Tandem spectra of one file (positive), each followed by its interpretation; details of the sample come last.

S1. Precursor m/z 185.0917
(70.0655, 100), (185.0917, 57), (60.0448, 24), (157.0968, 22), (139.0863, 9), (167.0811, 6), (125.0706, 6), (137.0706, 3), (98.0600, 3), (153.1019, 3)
Ion formula C8H13N2O3+; adduct and structure open. Likely class: Carboxylic acids and derivatives. It comes off at 113 s.
Chance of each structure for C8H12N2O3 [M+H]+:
  O=C1NC(CO)C(=O)N2CCCC12: 0.47
  not listed: 0.53
Peak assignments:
  60.0448 C2H6NO+ (C6H7NO2 lost)
  70.0655 C4H8N+ (C4H5NO3 lost)
  125.0706 C6H9N2O+ (C2H4O2 lost)
  139.0863 C7H11N2O+ (CH2O2 lost)
  157.0968 C7H13N2O2+ (CO lost)
  167.0811 C8H11N2O2+ (H2O lost)
  185.0917 C8H13N2O3+ (precursor)

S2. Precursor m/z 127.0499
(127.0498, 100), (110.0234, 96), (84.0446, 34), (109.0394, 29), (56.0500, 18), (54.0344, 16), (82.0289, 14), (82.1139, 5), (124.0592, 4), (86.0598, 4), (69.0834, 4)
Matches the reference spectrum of Thymine. Formula C5H6N2O2, ion [M+H]+, structure Cc1cnc(O)nc1O. Belongs to Organoheterocyclic compounds > Diazines. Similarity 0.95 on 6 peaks. It comes off at 114 s.
Peak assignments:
  54.0344 C3H4N+ (C2H3NO2 lost)
  56.0500 C3H6N+ (C2HNO2 lost)
  82.0289 C4H4NO+ (CH3NO lost)
  84.0446 C4H6NO+ (HNCO lost)
  109.0394 C5H5N2O+ (H2O lost)
  110.0234 C5H4NO2+ (NH3 lost)
  127.0498 C5H7N2O2+ (precursor)

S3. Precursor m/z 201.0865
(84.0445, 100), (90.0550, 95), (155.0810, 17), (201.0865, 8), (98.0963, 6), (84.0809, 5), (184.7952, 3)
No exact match. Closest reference: Pyroglutamylglycine, O=C(O)CNC(=O)C1CCC(=O)N1 ([M+H]+ 187.0713), shifted by +14.0157 (+CH2). Formula C8H12N2O4, [M+H]+. The scaffold is a hypothesis. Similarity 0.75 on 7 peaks. It comes off at 116 s.
Peak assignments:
  84.0445 C4H6NO+ (C4H7NO3 lost)
  90.0550 C3H8NO2+ (C5H5NO2 lost)
  155.0810 C7H11N2O2+ (CH2O2 lost)
  201.0865 C8H13N2O4+ (precursor)

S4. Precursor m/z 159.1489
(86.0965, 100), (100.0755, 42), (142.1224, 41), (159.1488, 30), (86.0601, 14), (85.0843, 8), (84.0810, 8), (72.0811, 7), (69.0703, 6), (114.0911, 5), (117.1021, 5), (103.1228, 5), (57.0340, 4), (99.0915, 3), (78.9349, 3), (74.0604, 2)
Ion C8H19N2O+, likely [M+H]+ of C8H18N2O; structure open. Likely class: Carboxylic acids and derivatives. It comes off at 122 s.
Chance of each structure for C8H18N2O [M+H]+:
  C3:0 Cadaverine, CCC(=O)NCCCCCN: 0.37
  not listed: 0.63
Peak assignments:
  57.0340 C3H5O+ (C5H14N2 lost)
  69.0703 C5H9+ (C3H10N2O lost)
  72.0811 C4H10N+ (C4H9NO lost)
  84.0810 C5H10N+ (C3H9NO lost)
  86.0601 C4H8NO+ (C4H11N lost)
  86.0965 C5H12N+ (C3H7NO lost)
  100.0755 C5H10NO+ (C3H9N lost)
  103.1228 C5H15N2+ (C3H4O lost)
  114.0911 C6H12NO+ (C2H7N lost)
  117.1021 C5H13N2O+ (C3H6 lost)
  142.1224 C8H16NO+ (NH3 lost)
  159.1488 C8H19N2O+ (precursor)

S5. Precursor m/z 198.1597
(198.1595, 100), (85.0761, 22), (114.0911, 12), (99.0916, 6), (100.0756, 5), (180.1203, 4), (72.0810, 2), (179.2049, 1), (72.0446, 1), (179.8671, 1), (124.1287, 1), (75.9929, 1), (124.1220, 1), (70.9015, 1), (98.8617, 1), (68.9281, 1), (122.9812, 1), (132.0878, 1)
Ion formula C10H20N3O+; adduct and structure open. It comes off at 123 s.
Peak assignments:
  72.0446 C3H6NO+ (C7H14N2 lost)
  72.0810 C4H10N+ (C6H10N2O lost)
  85.0761 C4H9N2+ (C6H11NO lost)
  99.0916 C5H11N2+ (C5H9NO lost)
  100.0756 C5H10NO+ (C5H10N2 lost)
  114.0911 C6H12NO+ (C4H8N2 lost)
  198.1595 C10H20N3O+ (precursor)

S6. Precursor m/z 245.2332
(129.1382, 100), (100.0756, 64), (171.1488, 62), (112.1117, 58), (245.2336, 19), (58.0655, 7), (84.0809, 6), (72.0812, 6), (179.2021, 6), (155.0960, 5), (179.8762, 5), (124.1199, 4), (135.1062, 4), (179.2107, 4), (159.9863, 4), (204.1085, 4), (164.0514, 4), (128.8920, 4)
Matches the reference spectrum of N1-acetylspermine. Formula C12H28N4O, ion [M+H]+, structure CC(O)=NCCCNCCCCNCCCN. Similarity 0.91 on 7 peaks. It comes off at 123 s.
Peak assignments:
  58.0655 C3H8N+ (C9H21N3O lost)
  72.0812 C4H10N+ (C8H19N3O lost)
  84.0809 C5H10N+ (C7H19N3O lost)
  100.0756 C5H10NO+ (*CCCN=C(C)O)
  112.1117 C7H14N+ (C5H15N3O lost)
  129.1382 C7H17N2+ (*CCCCNCCCN)
  171.1488 C9H19N2O+ (*CCCCNCCCN=C(C)O)
  245.2336 C12H29N4O+ (precursor)

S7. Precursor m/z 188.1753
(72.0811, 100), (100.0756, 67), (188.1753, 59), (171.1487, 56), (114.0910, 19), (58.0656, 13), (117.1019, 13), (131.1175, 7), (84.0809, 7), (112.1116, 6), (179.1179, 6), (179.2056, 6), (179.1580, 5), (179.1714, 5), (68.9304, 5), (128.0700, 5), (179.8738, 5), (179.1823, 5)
N1-Acetylspermidine, C9H21N3O, [M+H]+, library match (level 2). SMILES CC(=O)NCCCNCCCCN. (Organic acids and derivatives > Carboximidic acids and derivatives). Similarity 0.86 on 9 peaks. It comes off at 127 s.
Peak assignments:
  58.0656 C3H8N+ (C6H14N2O lost)
  72.0811 C4H10N+ (*CCCCN)
  84.0809 C5H10N+ (C4H12N2O lost)
  100.0756 C5H10NO+ (*CCCNC(C)=O)
  112.1116 C7H14N+ (C2H8N2O lost)
  114.0910 C6H12NO+ (C3H10N2 lost)
  117.1019 C5H13N2O+ (*NCCCNC(C)=O)
  131.1175 C6H15N2O+ (*CNCCCNC(C)=O)
  171.1487 C9H19N2O+ (NH3 lost)
  188.1753 C9H22N3O+ (precursor)

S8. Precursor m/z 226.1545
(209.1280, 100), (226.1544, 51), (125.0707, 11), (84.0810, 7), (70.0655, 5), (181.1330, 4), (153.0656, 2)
Ion C11H20N3O2+, likely [M+H]+ of C11H19N3O2; structure open. Likely class: Carboxylic acids and derivatives. It comes off at 134 s.
Chance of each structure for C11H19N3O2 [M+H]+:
  NCCCCC1NC(=O)C2CCCN2C1=O: 0.40
  not listed: 0.60
Peak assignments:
  70.0655 C4H8N+ (C7H12N2O2 lost)
  84.0810 C5H10N+ (C6H10N2O2 lost)
  125.0707 C6H9N2O+ (C5H11NO lost)
  209.1280 C11H17N2O2+ (NH3 lost)
  226.1544 C11H20N3O2+ (precursor)

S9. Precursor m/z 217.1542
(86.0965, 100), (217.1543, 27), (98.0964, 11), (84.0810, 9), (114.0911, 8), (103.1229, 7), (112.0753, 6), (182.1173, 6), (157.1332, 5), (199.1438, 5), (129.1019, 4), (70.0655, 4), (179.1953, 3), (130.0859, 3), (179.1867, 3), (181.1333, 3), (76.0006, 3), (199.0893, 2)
Ion formula C10H21N2O3+; adduct and structure open. It comes off at 135 s.
Peak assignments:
  84.0810 C5H10N+ (C5H11NO3 lost)
  86.0965 C5H12N+ (C5H9NO3 lost)
  98.0964 C6H12N+ (C4H9NO3 lost)
  103.1229 C5H15N2+ (C5H6O3 lost)
  112.0753 C6H10NO+ (C4H11NO2 lost)
  114.0911 C6H12NO+ (C4H9NO2 lost)
  129.1019 C6H13N2O+ (C4H8O2 lost)
  157.1332 C8H17N2O+ (C2H4O2 lost)
  182.1173 C10H16NO2+ (H2O + NH3 lost)
  199.1438 C10H19N2O2+ (H2O lost)
  217.1543 C10H21N2O3+ (precursor)

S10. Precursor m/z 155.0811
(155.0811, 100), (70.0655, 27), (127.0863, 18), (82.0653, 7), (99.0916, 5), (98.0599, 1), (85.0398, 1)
Cyclo-prolylglycine, O=C1NCC(=O)N2CCCC12 or a close isomer (C7H10N2O2, [M+H]+). Likely class: Carboxylic acids and derivatives. It comes off at 138 s.
Chance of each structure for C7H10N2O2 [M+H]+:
  Cyclo-prolylglycine, O=C1NCC(=O)N2CCCC12: 0.92
  not listed: 0.08
Peak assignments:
  70.0655 C4H8N+ (C3H3NO2 lost)
  82.0653 C5H8N+ (C2H3NO2 lost)
  99.0916 C5H11N2+ (C2O2 lost)
  127.0863 C6H11N2O+ (CO lost)
  155.0811 C7H11N2O2+ (precursor)

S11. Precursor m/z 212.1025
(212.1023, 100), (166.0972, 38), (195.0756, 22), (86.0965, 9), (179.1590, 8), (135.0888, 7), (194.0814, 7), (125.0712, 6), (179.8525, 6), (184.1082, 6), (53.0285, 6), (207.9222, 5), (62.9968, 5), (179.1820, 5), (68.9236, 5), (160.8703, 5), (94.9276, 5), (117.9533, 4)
Ion C9H14N3O3+, likely [M+H]+ of C9H13N3O3; structure open. It comes off at 146 s.
Peak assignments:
  86.0965 C5H12N+ (C4H2N2O3 lost)
  125.0712 C6H9N2O+ (C3H5NO2 lost)
  166.0972 C8H12N3O+ (CH2O2 lost)
  184.1082 C8H14N3O2+ (CO lost)
  195.0756 C9H11N2O3+ (NH3 lost)
  212.1023 C9H14N3O3+ (precursor)

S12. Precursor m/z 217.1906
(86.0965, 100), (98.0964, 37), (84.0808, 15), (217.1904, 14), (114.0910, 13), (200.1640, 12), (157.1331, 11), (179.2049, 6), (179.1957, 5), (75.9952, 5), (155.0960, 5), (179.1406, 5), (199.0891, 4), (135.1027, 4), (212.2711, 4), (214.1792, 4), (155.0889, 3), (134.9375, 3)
Ion C11H25N2O2+, likely [M+H]+ of C11H24N2O2; structure open. It comes off at 149 s.
Chance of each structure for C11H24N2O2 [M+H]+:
  CC(C)CC(NCCCCCN)C(=O)O (in silico): 0.06
  NCCCCCNCCCCCC(=O)O (in silico): 0.05
  NCCCCCNC(=O)CCCCCO (in silico): 0.03
  not listed: 0.86
Peak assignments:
  84.0808 C5H10N+ (C6H15NO2 lost)
  86.0965 C5H12N+ (C6H13NO2 lost)
  98.0964 C6H12N+ (C5H13NO2 lost)
  114.0910 C6H12NO+ (C5H13NO lost)
  157.1331 C8H17N2O+ (C3H8O lost)
  200.1640 C11H22NO2+ (NH3 lost)
  217.1904 C11H25N2O2+ (precursor)

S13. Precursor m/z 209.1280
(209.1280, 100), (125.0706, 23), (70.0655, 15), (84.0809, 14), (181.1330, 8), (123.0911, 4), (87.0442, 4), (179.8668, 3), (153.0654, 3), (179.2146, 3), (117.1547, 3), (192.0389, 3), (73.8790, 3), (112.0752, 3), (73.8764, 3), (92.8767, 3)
Ion formula C11H17N2O2+; adduct and structure open. It comes off at 151 s.
Peak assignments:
  70.0655 C4H8N+ (C7H9NO2 lost)
  84.0809 C5H10N+ (C6H7NO2 lost)
  87.0442 C4H7O2+ (C7H10N2 lost)
  112.0752 C6H10NO+ (C5H7NO lost)
  123.0911 C7H11N2+ (C4H6O2 lost)
  125.0706 C6H9N2O+ (C5H8O lost)
  153.0654 C7H9N2O2+ (C4H8 lost)
  181.1330 C10H17N2O+ (CO lost)
  209.1280 C11H17N2O2+ (precursor)

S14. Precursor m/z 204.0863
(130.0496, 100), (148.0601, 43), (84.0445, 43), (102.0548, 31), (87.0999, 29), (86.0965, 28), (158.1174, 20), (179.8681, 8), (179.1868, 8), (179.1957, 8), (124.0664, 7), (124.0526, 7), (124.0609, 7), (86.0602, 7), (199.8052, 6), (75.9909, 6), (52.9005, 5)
Ion C8H14NO5+, likely [M+H]+ of C8H13NO5; structure open. Likely class: Carboxylic acids and derivatives. It comes off at 156 s.
Chance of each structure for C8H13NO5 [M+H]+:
  2-(propanoylamino)pentanedioic acid, CCC(=O)NC(CCC(=O)O)C(=O)O: 0.34
  not listed: 0.66
Peak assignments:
  84.0445 C4H6NO+ (C4H8O4 lost)
  86.0602 C4H8NO+ (C4H6O4 lost)
  86.0965 C5H12N+ (C3H2O5 lost)
  102.0548 C4H8NO2+ (C4H6O3 lost)
  124.0609 C3H10NO4+ (C5H4O lost)
  130.0496 C5H8NO3+ (C3H6O2 lost)
  148.0601 C5H10NO4+ (C3H4O lost)

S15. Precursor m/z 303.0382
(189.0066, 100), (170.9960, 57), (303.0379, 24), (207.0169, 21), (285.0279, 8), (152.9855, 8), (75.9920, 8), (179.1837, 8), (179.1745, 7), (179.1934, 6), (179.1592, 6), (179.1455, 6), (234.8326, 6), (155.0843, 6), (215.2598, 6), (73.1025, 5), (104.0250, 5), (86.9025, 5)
No confident match or formula. It comes off at 165 s.

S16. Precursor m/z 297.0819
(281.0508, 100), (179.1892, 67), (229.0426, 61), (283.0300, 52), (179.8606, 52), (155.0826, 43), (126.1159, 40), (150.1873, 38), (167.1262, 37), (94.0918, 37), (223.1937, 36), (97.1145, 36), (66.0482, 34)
Unknown. It comes off at 165 s.

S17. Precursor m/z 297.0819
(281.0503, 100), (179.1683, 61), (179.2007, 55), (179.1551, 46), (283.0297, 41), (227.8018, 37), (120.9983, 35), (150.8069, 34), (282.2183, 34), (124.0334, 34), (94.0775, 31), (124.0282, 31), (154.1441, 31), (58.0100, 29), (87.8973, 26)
Not annotated. It comes off at 171 s.

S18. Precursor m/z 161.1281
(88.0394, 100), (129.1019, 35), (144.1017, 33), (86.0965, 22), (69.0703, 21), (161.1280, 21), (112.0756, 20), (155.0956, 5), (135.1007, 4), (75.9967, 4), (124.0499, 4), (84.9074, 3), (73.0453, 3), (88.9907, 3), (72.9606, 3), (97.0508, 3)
Ion formula C7H17N2O2+; adduct and structure open. It comes off at 175 s.
Peak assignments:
  69.0703 C5H9+ (C2H8N2O2 lost)
  86.0965 C5H12N+ (C2H5NO2 lost)
  88.0394 C3H6NO2+ (C4H11N lost)
  112.0756 C6H10NO+ (CH7NO lost)
  129.1019 C6H13N2O+ (CH4O lost)
  144.1017 C7H14NO2+ (NH3 lost)
  161.1280 C7H17N2O2+ (precursor)

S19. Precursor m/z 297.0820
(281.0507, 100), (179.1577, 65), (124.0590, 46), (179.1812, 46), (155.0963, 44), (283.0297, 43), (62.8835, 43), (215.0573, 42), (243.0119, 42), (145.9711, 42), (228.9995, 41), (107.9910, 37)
Unknown. It comes off at 176 s.

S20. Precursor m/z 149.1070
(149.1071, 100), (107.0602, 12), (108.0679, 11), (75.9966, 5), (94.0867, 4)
Ion C9H13N2+, likely [M+H]+ of C9H12N2; structure open. It comes off at 177 s.
Peak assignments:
  107.0602 C6H7N2+ (C3H6 lost)
  108.0679 C6H8N2+•
  149.1071 C9H13N2+ (precursor)

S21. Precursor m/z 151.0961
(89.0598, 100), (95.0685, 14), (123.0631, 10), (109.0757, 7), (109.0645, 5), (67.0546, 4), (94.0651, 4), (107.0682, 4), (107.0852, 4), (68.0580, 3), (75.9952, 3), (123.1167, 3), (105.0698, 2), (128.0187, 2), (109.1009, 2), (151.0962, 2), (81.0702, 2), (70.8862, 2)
Ion C6H15O4+, likely [M+H]+ of C6H14O4; structure open. It comes off at 178 s.
Chance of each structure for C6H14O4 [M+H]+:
  Triethylene glycol, OCCOCCOCCO: 0.36
  not listed: 0.64
Peak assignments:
  67.0546 C5H7+ (CH8O4 lost)
  89.0598 C4H9O2+ (C2H6O2 lost)
  151.0962 C6H15O4+ (precursor)

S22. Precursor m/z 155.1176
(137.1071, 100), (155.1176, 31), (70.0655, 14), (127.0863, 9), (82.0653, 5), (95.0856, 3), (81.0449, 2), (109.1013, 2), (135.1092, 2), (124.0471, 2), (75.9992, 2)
Ion formula C8H15N2O+; adduct and structure open. It comes off at 186 s.
Peak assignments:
  70.0655 C4H8N+ (C4H7NO lost)
  82.0653 C5H8N+ (C3H7NO lost)
  127.0863 C6H11N2O+ (C2H4 lost)
  137.1071 C8H13N2+ (H2O lost)
  155.1176 C8H15N2O+ (precursor)

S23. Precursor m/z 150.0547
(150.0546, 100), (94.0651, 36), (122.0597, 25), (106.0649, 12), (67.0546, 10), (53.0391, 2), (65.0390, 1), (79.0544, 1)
Ion formula C8H8NO2+; adduct and structure open. It comes off at 187 s.
Chance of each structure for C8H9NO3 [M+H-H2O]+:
  Pyridoxal, Cc1ncc(CO)c(C=O)c1O: 0.30
  not listed: 0.70
Peak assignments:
  53.0391 C4H5+ (C4H3NO2 lost)
  67.0546 C5H7+ (C3HNO2 lost)
  94.0651 C6H8N+ (C2O2 lost)
  106.0649 C7H8N+ (CO2 lost)
  122.0597 C7H8NO+ (CO lost)
  150.0546 C8H8NO2+ (precursor)

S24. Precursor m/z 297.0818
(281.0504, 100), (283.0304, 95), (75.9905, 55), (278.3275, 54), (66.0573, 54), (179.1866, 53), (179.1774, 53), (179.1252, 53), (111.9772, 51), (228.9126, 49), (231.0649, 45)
No annotation. It comes off at 189 s.

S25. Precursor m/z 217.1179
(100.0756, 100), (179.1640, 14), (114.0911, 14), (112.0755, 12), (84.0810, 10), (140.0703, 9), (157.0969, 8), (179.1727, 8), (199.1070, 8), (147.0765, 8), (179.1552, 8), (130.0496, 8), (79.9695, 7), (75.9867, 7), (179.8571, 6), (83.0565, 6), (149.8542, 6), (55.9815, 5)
Ion C9H17N2O4+, likely [M+H]+ of C9H16N2O4; structure open. It comes off at 195 s.
Peak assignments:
  84.0810 C5H10N+ (C4H7NO4 lost)
  100.0756 C5H10NO+ (C4H7NO3 lost)
  112.0755 C6H10NO+ (C3H7NO3 lost)
  114.0911 C6H12NO+ (C3H5NO3 lost)
  130.0496 C5H8NO3+ (C4H9NO lost)
  140.0703 C7H10NO2+ (C2H7NO2 lost)
  147.0765 C5H11N2O3+ (C4H6O lost)
  157.0969 C7H13N2O2+ (C2H4O2 lost)
  199.1070 C9H15N2O3+ (H2O lost)

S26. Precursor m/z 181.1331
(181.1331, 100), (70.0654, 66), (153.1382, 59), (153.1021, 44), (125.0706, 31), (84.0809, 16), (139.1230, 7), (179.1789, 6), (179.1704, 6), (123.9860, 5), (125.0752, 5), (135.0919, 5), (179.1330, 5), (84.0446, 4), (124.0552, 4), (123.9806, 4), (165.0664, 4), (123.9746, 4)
Ion formula C10H17N2O+; adduct and structure open. It comes off at 198 s.
Peak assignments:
  70.0654 C4H8N+ (C6H9NO lost)
  84.0446 C4H6NO+ (C6H11N lost)
  84.0809 C5H10N+ (C5H7NO lost)
  125.0706 C6H9N2O+ (C4H8 lost)
  135.0919 C8H11N2+ (C2H6O lost)
  139.1230 C8H15N2+ (C2H2O lost)
  153.1021 C8H13N2O+ (C2H4 lost)
  153.1382 C9H17N2+ (CO lost)
  181.1331 C10H17N2O+ (precursor)

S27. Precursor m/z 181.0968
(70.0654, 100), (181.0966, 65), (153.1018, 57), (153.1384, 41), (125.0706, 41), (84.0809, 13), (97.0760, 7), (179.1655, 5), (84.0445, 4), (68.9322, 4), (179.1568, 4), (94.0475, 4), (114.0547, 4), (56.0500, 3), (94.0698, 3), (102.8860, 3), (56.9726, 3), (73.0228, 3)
Ion formula C9H13N2O2+; adduct and structure open. It comes off at 202 s.
Chance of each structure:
  O=C1NC(CCO)C(=O)N2CCCC12 as [M+H-H2O]+: 0.12
  CC=C1NC(=O)C2CCCN2C1=O as [M+H]+: 0.10
  not listed: 0.78
Peak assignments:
  70.0654 C4H8N+ (C5H5NO2 lost)
  84.0445 C4H6NO+ (C5H7NO lost)
  84.0809 C5H10N+ (C4H3NO2 lost)
  97.0760 C5H9N2+ (C4H4O2 lost)
  125.0706 C6H9N2O+ (C3H4O lost)
  153.1018 C8H13N2O+ (CO lost)
  181.0966 C9H13N2O2+ (precursor)

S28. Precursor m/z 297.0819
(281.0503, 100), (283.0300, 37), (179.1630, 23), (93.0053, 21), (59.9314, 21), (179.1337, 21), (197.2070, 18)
No annotation. It comes off at 207 s.

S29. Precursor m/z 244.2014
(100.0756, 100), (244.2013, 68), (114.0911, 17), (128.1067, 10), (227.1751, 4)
Ion C12H26N3O2+, likely [M+H]+ of C12H25N3O2; structure open. Likely class: Carboxylic acids and derivatives. It comes off at 209 s.
Chance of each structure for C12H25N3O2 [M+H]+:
  CCC(=O)NCCCCNCCCNC(C)=O (in silico): 0.11
  CCC(=O)NCCCNCCCCNC(C)=O (in silico): 0.05
  not listed: 0.84
Peak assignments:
  100.0756 C5H10NO+ (C7H16N2O lost)
  114.0911 C6H12NO+ (C6H14N2O lost)
  128.1067 C7H14NO+ (C5H12N2O lost)
  244.2013 C12H26N3O2+ (precursor)

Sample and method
Study design: Untargeted comparative metabolomics of C. elegans wild type and hacl-1 alpha-oxidation mutants, including citronellic acid supplementation and cyclopropane-lipid-deficient bacterial diet. These runs are pooled samples used for MS/MS acquisition.
Method: positive ionization, MS/MS, C18 HPLC-HRMS
Run type: pooled QC
Data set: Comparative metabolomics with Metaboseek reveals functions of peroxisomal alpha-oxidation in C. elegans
